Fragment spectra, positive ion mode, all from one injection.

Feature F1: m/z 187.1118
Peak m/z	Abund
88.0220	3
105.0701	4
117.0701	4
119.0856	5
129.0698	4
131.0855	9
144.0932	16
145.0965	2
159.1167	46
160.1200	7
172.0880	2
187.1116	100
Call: The ion is C13H15O+. Retention 5.2 min.
Peak formulas, by exact mass: 187.1116 precursor; 159.1167 C12H15+ (loss of CO); 131.0855 C10H11+ (loss of C3H4O); 129.0698 C10H9+ (loss of C3H6O); 119.0856 C9H11+ (loss of C4H4O); 117.0701 C9H9+ (loss of C4H6O); 105.0701 C8H9+ (loss of C5H6O)

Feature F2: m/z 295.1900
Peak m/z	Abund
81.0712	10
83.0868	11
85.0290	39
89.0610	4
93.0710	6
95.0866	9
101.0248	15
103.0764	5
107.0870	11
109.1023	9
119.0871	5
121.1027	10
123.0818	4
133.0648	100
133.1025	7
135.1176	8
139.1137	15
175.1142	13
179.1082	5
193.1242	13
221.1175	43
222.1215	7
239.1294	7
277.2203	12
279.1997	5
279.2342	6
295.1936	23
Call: The ion is C17H27O4+. Retention 5.3 min.
Peak formulas, by exact mass: 295.1936 precursor; 239.1294 C13H19O4+ (loss of C4H8); 221.1175 C13H17O3+ (loss of C4H10O); 193.1242 C12H17O2+ (loss of C5H10O2); 179.1082 C11H15O2+ (loss of C6H12O2); 139.1137 C9H15O+ (loss of C8H12O3); 135.1176 C10H15+ (loss of C7H12O4); 133.1025 C10H13+ (loss of C7H14O4); 133.0648 C9H9O+ (loss of C8H18O3); 123.0818 C8H11O+ (loss of C9H16O3); 121.1027 C9H13+ (loss of C8H14O4); 119.0871 C9H11+ (loss of C8H16O4); 109.1023 C8H13+ (loss of C9H14O4); 107.0870 C8H11+ (loss of C9H16O4); 103.0764 C5H11O2+ (loss of C12H16O2); 101.0248 C4H5O3+ (loss of C13H22O); 95.0866 C7H11+; 93.0710 C7H9+; 85.0290 C4H5O2+; 83.0868 C6H11+; 81.0712 C6H9+

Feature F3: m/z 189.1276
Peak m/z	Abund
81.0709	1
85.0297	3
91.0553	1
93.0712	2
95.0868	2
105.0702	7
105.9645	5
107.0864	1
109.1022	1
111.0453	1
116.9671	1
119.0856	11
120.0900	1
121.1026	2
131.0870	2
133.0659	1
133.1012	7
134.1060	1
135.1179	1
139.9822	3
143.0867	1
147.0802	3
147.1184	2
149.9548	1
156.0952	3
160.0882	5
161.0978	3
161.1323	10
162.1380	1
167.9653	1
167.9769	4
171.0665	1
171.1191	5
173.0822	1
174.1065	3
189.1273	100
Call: The ion is C13H17O+. Retention 5.3 min.
Peak formulas, by exact mass: 189.1273 precursor; 161.1323 C12H17+ (loss of CO); 161.0978 C11H13O+ (loss of C2H4); 147.1184 C11H15+ (loss of C2H2O); 147.0802 C10H11O+ (loss of C3H6); 143.0867 C11H11+ (loss of C2H6O); 135.1179 C10H15+ (loss of C3H2O); 133.1012 C10H13+ (loss of C3H4O); 133.0659 C9H9O+ (loss of C4H8); 131.0870 C10H11+ (loss of C3H6O); 121.1026 C9H13+ (loss of C4H4O); 119.0856 C9H11+ (loss of C4H6O); 109.1022 C8H13+ (loss of C5H4O); 107.0864 C8H11+ (loss of C5H6O); 105.0702 C8H9+ (loss of C5H8O); 95.0868 C7H11+ (loss of C6H6O); 93.0712 C7H9+ (loss of C6H8O); 91.0553 C7H7+ (loss of C6H10O); 81.0709 C6H9+ (loss of C7H8O)

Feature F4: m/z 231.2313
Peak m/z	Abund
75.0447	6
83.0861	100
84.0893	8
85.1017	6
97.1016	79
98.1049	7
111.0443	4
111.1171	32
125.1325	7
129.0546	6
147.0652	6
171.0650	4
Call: Likely formula C14H30O2 ([M+H]+, ion C14H31O2+). Retention 5.4 min.
Peak formulas, by exact mass: 125.1325 C9H17+ (loss of C5H14O2); 111.1171 C8H15+ (loss of C6H16O2); 97.1016 C7H13+ (loss of C7H18O2); 85.1017 C6H13+ (loss of C8H18O2); 83.0861 C6H11+ (loss of C8H20O2); 75.0447 C3H7O2+ (loss of C11H24)

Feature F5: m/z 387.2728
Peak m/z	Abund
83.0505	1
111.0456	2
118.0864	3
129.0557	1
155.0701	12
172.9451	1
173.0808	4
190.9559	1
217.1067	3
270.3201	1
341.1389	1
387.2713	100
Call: Likely formula C19H40O6 ([M+Na]+, ion C19H40NaO6+). This ion alone may not settle the call. Retention 5.6 min.
Peak formulas, by exact mass: 387.2713 precursor; 217.1067 C8H18NaO5+ (loss of C11H22O); 173.0808 C8H13O4+; 155.0701 C8H11O3+; 129.0557 C6H9O3+; 111.0456 C6H7O2+; 83.0505 C5H7O+

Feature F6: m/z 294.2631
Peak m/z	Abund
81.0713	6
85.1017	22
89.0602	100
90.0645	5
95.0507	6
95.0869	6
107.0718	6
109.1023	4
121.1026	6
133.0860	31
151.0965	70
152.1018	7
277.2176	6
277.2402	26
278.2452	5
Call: Likely formula C15H32O4 ([M+NH4]+, ion C15H36NO4+). Retention 5.7 min.
Peak formulas, by exact mass: 277.2402 C15H33O4+ (loss of NH3); 151.0965 C6H15O4+ (loss of C9H21N); 121.1026 C9H13+ (loss of C6H23NO4); 109.1023 C8H13+ (loss of C7H23NO4); 107.0718 C4H11O3+ (loss of C11H25NO); 95.0869 C7H11+ (loss of C8H25NO4); 95.0507 C6H7O+ (loss of C9H29NO3); 85.1017 C6H13+; 81.0713 C6H9+
Structure candidates for C15H32O4 [M+NH4]+, most likely first: 2-[2-(2-nonoxyethoxy)ethoxy]ethanol, CCCCCCCCCOCCOCCOCCO 0.45; 2-[2-[2-(7-methyloctoxy)ethoxy]ethoxy]ethanol, CC(C)CCCCCCOCCOCCOCCO 0.04; something else 0.51

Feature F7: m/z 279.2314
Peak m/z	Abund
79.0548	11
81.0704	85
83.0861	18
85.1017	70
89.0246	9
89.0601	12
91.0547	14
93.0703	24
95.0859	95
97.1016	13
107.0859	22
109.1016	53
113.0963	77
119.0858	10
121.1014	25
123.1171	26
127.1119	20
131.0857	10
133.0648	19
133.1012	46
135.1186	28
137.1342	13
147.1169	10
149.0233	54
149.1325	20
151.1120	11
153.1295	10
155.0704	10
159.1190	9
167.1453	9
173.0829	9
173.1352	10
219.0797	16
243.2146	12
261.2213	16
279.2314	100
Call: The ion is C18H31O2+. Retention 5.7 min.
Peak formulas, by exact mass: 279.2314 precursor; 261.2213 C18H29O+ (loss of H2O); 151.1120 C10H15O+ (loss of C8H16O); 149.1325 C11H17+ (loss of C7H14O2); 147.1169 C11H15+ (loss of C7H16O2); 137.1342 C10H17+ (loss of C8H14O2); 135.1186 C10H15+ (loss of C8H16O2); 133.1012 C10H13+ (loss of C8H18O2); 133.0648 C9H9O+ (loss of C9H22O); 131.0857 C10H11+ (loss of C8H20O2); 127.1119 C8H15O+ (loss of C10H16O); 123.1171 C9H15+ (loss of C9H16O2); 121.1014 C9H13+ (loss of C9H18O2); 119.0858 C9H11+ (loss of C9H20O2); 113.0963 C7H13O+ (loss of C11H18O); 109.1016 C8H13+ (loss of C10H18O2); 107.0859 C8H11+ (loss of C10H20O2); 97.1016 C7H13+ (loss of C11H18O2); 95.0859 C7H11+ (loss of C11H20O2); 93.0703 C7H9+ (loss of C11H22O2); 91.0547 C7H7+ (loss of C11H24O2); 85.1017 C6H13+ (loss of C12H18O2); 83.0861 C6H11+ (loss of C12H20O2); 81.0704 C6H9+ (loss of C12H22O2); 79.0548 C6H7+

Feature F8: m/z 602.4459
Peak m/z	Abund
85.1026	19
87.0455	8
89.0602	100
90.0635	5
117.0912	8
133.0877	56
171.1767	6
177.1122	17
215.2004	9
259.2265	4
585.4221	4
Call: Level 3: related to the [M+NH4]+ ion of Polidocanol, CCCCCCCCCCCCOCCOCCOCCOCCOCCOCCOCCOCCOCCO, with +O -CH2 (+1.9793 Da). Formula C29H60O11, [M+NH4]+. Treat the relationship as a lead only. Retention 5.7 min.
Peak formulas, by exact mass: 585.4221 C29H61O11+ (loss of NH3); 259.2265 C15H31O3+; 215.2004 C13H27O2+; 177.1122 C8H17O4+; 133.0877 C6H13O3+; 117.0912 C6H13O2+; 89.0602 C4H9O2+; 87.0455 C4H7O2+; 85.1026 C6H13+

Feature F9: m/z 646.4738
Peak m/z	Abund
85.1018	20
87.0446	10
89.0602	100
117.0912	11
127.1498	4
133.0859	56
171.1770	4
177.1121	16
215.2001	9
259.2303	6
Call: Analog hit: Polidocanol | CCCCCCCCCCCCOCCOCCOCCOCCOCCOCCOCCOCCOCCO | [M+NH4]+ | delta +46.0055 | +CH2O2. Formula C31H64O12, [M+NH4]+. The formula is firmer than the structure. Retention 5.7 min.
Peak formulas, by exact mass: 215.2001 C13H27O2+; 177.1121 C8H17O4+; 133.0859 C6H13O3+; 127.1498 C9H19+; 117.0912 C6H13O2+; 89.0602 C4H9O2+; 87.0446 C4H7O2+; 85.1018 C6H13+

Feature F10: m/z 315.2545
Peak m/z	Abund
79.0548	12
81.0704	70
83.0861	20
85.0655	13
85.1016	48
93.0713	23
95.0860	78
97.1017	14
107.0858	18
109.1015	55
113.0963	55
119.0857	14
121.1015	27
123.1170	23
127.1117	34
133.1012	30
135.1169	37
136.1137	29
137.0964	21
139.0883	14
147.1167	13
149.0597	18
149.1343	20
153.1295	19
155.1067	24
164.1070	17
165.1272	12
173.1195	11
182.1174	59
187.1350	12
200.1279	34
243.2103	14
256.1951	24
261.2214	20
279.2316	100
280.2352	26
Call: Likely formula C18H34O4 ([M+H]+, ion C18H35O4+). Retention 5.7 min.
Peak formulas, by exact mass: 279.2316 C18H31O2+ (loss of 2 H2O); 261.2214 C18H29O+ (loss of 3 H2O); 243.2103 C18H27+ (loss of H8O4); 187.1350 C10H19O3+ (loss of C8H16O); 165.1272 C11H17O+ (loss of C7H18O3); 155.1067 C9H15O2+ (loss of C9H20O2); 149.1343 C11H17+ (loss of C7H18O4); 147.1167 C11H15+ (loss of C7H20O4); 137.0964 C9H13O+ (loss of C9H22O3); 135.1169 C10H15+ (loss of C8H20O4); 133.1012 C10H13+ (loss of C8H22O4); 127.1117 C8H15O+ (loss of C10H20O3); 123.1170 C9H15+ (loss of C9H20O4); 121.1015 C9H13+ (loss of C9H22O4); 119.0857 C9H11+ (loss of C9H24O4); 113.0963 C7H13O+; 109.1015 C8H13+; 107.0858 C8H11+; 97.1017 C7H13+; 95.0860 C7H11+; 93.0713 C7H9+; 85.1016 C6H13+; 85.0655 C5H9O+; 83.0861 C6H11+; 81.0704 C6H9+; 79.0548 C6H7+

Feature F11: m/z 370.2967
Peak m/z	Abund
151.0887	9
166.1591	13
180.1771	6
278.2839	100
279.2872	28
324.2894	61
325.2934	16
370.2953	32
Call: The ion is C21H40NO4+. Likely class: Carboxylic acids and derivatives. Retention 5.8 min.
Peak formulas, by exact mass: 370.2953 precursor; 324.2894 C20H38NO2+ (loss of CH2O2); 278.2839 C19H36N+ (loss of C2H4O4); 166.1591 C11H20N+

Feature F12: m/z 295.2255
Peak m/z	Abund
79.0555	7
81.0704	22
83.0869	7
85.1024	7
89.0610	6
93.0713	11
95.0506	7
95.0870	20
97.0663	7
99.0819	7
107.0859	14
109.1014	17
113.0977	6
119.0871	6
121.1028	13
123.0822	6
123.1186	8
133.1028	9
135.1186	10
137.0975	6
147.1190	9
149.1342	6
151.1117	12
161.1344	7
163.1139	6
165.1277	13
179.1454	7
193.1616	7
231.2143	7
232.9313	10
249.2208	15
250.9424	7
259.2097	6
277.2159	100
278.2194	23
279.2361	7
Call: Tentative: FA 18:3;O (C18H30O3, [M+H]+). Retention 5.8 min.
Peak formulas, by exact mass: 277.2159 C18H29O2+ (loss of H2O); 249.2208 C17H29O+ (loss of CH2O2); 179.1454 C12H19O+ (loss of C6H12O2); 165.1277 C11H17O+ (loss of C7H14O2); 161.1344 C12H17+ (loss of C6H14O3); 151.1117 C10H15O+ (loss of C8H16O2); 149.1342 C11H17+ (loss of C7H14O3); 137.0975 C9H13O+ (loss of C9H18O2); 135.1186 C10H15+ (loss of C8H16O3); 133.1028 C10H13+ (loss of C8H18O3); 123.1186 C9H15+ (loss of C9H16O3); 123.0822 C8H11O+ (loss of C10H20O2); 121.1028 C9H13+ (loss of C9H18O3); 119.0871 C9H11+ (loss of C9H20O3); 109.1014 C8H13+ (loss of C10H18O3); 107.0859 C8H11+ (loss of C10H20O3); 99.0819 C6H11O+ (loss of C12H20O2); 97.0663 C6H9O+ (loss of C12H22O2); 95.0870 C7H11+; 95.0506 C6H7O+; 93.0713 C7H9+; 83.0869 C6H11+; 81.0704 C6H9+; 79.0555 C6H7+

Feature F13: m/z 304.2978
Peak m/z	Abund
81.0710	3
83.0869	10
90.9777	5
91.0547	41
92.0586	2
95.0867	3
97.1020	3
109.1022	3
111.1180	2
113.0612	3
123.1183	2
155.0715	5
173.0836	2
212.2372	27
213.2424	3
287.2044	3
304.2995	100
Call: [M]+ of C21H38N: Benzododecinium, CCCCCCCCCCCC[N+](C)(C)Cc1ccccc1, or an isomer much like it. Likely class: Benzene and substituted derivatives. Retention 5.9 min.
Peak formulas, by exact mass: 304.2995 precursor; 212.2372 C14H30N+ (loss of C7H8); 123.1183 C9H15+ (loss of C12H23N); 111.1180 C8H15+ (loss of C13H23N); 109.1022 C8H13+ (loss of C13H25N); 97.1020 C7H13+; 95.0867 C7H11+; 91.0547 C7H7+; 83.0869 C6H11+; 81.0710 C6H9+
Structure candidates for C21H38N [M]+, most likely first: Benzododecinium, CCCCCCCCCCCC[N+](C)(C)Cc1ccccc1 0.92; something else 0.08

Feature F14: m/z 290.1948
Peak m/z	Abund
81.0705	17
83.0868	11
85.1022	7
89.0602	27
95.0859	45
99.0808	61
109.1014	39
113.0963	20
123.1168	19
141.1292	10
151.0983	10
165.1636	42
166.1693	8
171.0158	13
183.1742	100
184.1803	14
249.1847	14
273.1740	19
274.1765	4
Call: Likely formula C14H24O5 ([M+NH4]+, ion C14H28NO5+). Retention 6.0 min.
Peak formulas, by exact mass: 183.1742 C12H23O+ (loss of C2H5NO4); 165.1636 C12H21+ (loss of C2H7NO5); 151.0983 C6H15O4+ (loss of C8H13NO); 141.1292 C9H17O+ (loss of C5H11NO4); 123.1168 C9H15+ (loss of C5H13NO5); 113.0963 C7H13O+ (loss of C7H15NO4); 109.1014 C8H13+ (loss of C6H15NO5); 99.0808 C6H11O+ (loss of C8H17NO4); 95.0859 C7H11+ (loss of C7H17NO5); 89.0602 C4H9O2+; 85.1022 C6H13+; 83.0868 C6H11+; 81.0705 C6H9+

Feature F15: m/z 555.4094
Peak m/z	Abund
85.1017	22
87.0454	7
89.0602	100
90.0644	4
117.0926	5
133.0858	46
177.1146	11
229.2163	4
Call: The ion is C28H59O10+. Retention 6.1 min.
Peak formulas, by exact mass: 229.2163 C14H29O2+; 133.0858 C6H13O3+; 117.0926 C6H13O2+; 89.0602 C4H9O2+; 87.0454 C4H7O2+; 85.1017 C6H13+

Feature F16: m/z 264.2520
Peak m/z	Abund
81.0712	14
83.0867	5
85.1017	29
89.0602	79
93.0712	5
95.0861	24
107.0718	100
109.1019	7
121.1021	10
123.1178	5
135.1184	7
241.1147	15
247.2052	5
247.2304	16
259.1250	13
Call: Likely formula C14H30O3 ([M+NH4]+, ion C14H34NO3+). Retention 6.1 min.
Peak formulas, by exact mass: 135.1184 C10H15+ (loss of C4H19NO3); 123.1178 C9H15+ (loss of C5H19NO3); 121.1021 C9H13+ (loss of C5H21NO3); 109.1019 C8H13+ (loss of C6H21NO3); 107.0718 C4H11O3+ (loss of C10H23N); 95.0861 C7H11+ (loss of C7H23NO3); 93.0712 C7H9+ (loss of C7H25NO3); 85.1017 C6H13+ (loss of C8H21NO3); 83.0867 C6H11+ (loss of C8H23NO3); 81.0712 C6H9+ (loss of C8H25NO3)
Structure candidates for C14H30O3 [M+NH4]+, most likely first: 2-(2-decoxyethoxy)ethanol, CCCCCCCCCCOCCOCCO 0.24; 2-[2-(8-methylnonoxy)ethoxy]ethanol, CC(C)CCCCCCCOCCOCCO 0.08; 2-[2-(7-methylnonoxy)ethoxy]ethanol, CCC(C)CCCCCCOCCOCCO 0.04; something else 0.64

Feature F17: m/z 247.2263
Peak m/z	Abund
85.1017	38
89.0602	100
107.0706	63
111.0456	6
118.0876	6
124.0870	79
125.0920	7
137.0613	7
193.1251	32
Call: The ion is C14H31O3+. This ion alone may not settle the call. Retention 6.2 min.
Peak formulas, by exact mass: 107.0706 C4H11O3+ (loss of C10H20); 85.1017 C6H13+ (loss of C8H18O3)

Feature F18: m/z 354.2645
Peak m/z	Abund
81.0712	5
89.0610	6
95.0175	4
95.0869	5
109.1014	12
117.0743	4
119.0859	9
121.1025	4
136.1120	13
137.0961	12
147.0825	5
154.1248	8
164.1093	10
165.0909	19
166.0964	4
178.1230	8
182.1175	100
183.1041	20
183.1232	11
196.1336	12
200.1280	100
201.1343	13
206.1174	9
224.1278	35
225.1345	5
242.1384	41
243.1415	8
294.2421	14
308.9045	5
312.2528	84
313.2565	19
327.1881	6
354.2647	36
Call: The ion is C20H36NO4+. Retention 6.2 min.
Peak formulas, by exact mass: 354.2647 precursor; 312.2528 C18H34NO3+ (loss of C2H2O); 294.2421 C18H32NO2+ (loss of C2H4O2); 242.1384 C12H20NO4+ (loss of C8H16); 224.1278 C12H18NO3+ (loss of C8H18O); 200.1280 C10H18NO3+ (loss of C10H18O); 196.1336 C11H18NO2+ (loss of C9H18O2); 182.1175 C10H16NO2+ (loss of C10H20O2); 178.1230 C11H16NO+ (loss of C9H20O3); 165.0909 C10H13O2+ (loss of C10H23NO2); 137.0961 C9H13O+; 136.1120 C9H14N+; 121.1025 C9H13+; 119.0859 C9H11+; 109.1014 C8H13+; 95.0869 C7H11+; 81.0712 C6H9+

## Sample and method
Organism or sample type: Homo sapiens
MS platform: Q Exactive
Preparation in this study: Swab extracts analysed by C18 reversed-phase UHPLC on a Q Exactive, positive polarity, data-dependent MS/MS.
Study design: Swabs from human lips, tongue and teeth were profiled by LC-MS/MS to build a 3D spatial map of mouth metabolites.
Method: C18 RP-UHPLC, Q Exactive, positive mode
Material: mouth swab
Title: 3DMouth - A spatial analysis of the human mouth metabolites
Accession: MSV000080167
